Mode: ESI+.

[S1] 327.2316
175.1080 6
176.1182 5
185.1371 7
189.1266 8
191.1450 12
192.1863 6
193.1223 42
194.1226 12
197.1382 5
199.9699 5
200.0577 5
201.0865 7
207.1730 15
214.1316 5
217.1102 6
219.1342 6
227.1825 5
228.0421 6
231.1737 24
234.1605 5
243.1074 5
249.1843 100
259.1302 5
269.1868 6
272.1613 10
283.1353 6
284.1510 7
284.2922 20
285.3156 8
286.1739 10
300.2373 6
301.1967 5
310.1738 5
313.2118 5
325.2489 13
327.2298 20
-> The ion is C22H31O2+. Confidence 0.94. Observed at 515 s.
Assigned peaks: 189.1266 C13H17O+ (loss of C9H14O) | 193.1223 C12H17O2+ (loss of C10H14) | 231.1737 C16H23O+ (loss of C6H8O) | 249.1843 C16H25O2+ (loss of C6H6) | 327.2298 C22H31O2+ precursor

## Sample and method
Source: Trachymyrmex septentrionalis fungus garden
MS platform: maXis
Study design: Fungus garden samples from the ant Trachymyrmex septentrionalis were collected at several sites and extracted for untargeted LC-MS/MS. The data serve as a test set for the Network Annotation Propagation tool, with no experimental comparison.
Material: fungus garden
Extract: dichloromethane/methanol
Method: C18 reversed phase, ESI, maXis Q-TOF
Title: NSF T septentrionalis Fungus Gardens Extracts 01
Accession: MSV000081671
